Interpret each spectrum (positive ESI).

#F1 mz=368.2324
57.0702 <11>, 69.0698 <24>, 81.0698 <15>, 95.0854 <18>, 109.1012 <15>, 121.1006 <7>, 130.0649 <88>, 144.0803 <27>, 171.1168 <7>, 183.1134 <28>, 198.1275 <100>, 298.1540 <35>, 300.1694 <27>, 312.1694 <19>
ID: Likely formula C22H29N3O2 ([M+H]+, ion C22H30N3O2+). Retention 0.2 min.
Annotated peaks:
- 312.1694 C18H22N3O2+
- 300.1694 C17H22N3O2+
- 298.1540 C17H20N3O2+
- 198.1275 C14H16N+
- 183.1134 C9H15N2O2+
- 171.1168 C13H15+
- 144.0803 C10H10N+
- 130.0649 C9H8N+
- 121.1006 C9H13+
- 109.1012 C8H13+
- 95.0854 C7H11+
- 81.0698 C6H9+
- 69.0698 C5H9+
- 57.0702 C4H9+
Structure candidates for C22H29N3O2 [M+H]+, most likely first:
- Brevicompanine B, C=CC(C)(C)C12CC3C(=O)NC(CC(C)C)C(=O)N3C1Nc1ccccc12: 0.06
- CC(C)=CCC12CC3C(=O)NC(CC(C)C)C(=O)N3C1Nc1ccccc12: 0.05
- not listed: 0.89

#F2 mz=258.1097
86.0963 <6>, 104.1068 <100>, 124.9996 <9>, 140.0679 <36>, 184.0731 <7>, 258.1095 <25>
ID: The ion is C8H21NO6P+. Class: Glycerophospholipids. Retention 0.3 min.
Annotated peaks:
- 258.1095 C8H21NO6P+ precursor
- 184.0731 C5H15NO4P+
- 124.9996 C2H6O4P+
- 104.1068 C5H14NO+
- 86.0963 C5H12N+

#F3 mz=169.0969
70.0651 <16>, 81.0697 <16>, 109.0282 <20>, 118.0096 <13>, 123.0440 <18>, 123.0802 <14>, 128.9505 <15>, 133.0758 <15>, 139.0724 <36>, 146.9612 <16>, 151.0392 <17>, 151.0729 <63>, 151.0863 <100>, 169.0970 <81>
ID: The ion is C8H13N2O2+. Retention 0.5 min.
Annotated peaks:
- 169.0970 C8H13N2O2+ precursor
- 151.0863 C8H11N2O+
- 133.0758 C8H9N2+
- 123.0440 C7H7O2+
- 109.0282 C6H5O2+
- 81.0697 C6H9+
- 70.0651 C4H8N+

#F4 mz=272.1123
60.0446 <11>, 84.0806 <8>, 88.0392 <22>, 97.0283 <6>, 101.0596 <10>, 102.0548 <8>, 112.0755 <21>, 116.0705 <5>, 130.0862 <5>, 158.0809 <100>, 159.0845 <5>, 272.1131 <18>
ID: Tentative composition C12H18NO6+. Class: Carboxylic acids and derivatives. Retention 0.6 min.
Annotated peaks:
- 272.1131 C12H18NO6+ precursor
- 158.0809 C7H12NO3+
- 130.0862 C6H12NO2+
- 116.0705 C5H10NO2+
- 112.0755 C6H10NO+
- 102.0548 C4H8NO2+
- 101.0596 C5H9O2+
- 97.0283 C5H5O2+
- 88.0392 C3H6NO2+
- 84.0806 C5H10N+
- 60.0446 C2H6NO+

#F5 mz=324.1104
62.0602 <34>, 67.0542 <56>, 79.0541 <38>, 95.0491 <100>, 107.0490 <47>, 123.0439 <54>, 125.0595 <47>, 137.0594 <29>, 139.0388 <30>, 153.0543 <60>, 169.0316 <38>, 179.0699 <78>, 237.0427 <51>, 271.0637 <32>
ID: The ion is best explained as C12H22NO7S+. Retention 0.6 min.
Annotated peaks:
- 271.0637 C12H15O5S+
- 237.0427 C8H13O6S+
- 179.0699 C10H11O3+
- 169.0316 C8H9O2S+
- 153.0543 C8H9O3+
- 139.0388 C7H7O3+
- 137.0594 C8H9O2+
- 125.0595 C7H9O2+
- 123.0439 C7H7O2+
- 107.0490 C7H7O+
- 95.0491 C6H7O+
- 79.0541 C6H7+
- 67.0542 C5H7+
- 62.0602 C2H8NO+

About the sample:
Source: Alternaria
MS platform: Q Exactive
Preparation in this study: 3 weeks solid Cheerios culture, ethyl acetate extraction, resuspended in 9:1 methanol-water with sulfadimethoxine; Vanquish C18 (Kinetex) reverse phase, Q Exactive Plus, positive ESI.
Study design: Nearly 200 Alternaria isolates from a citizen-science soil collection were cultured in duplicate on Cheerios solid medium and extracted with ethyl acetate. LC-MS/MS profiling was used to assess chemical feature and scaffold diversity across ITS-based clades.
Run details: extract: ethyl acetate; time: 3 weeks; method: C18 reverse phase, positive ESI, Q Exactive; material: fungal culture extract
Project: Chemical and Genetic Fungal Diversity
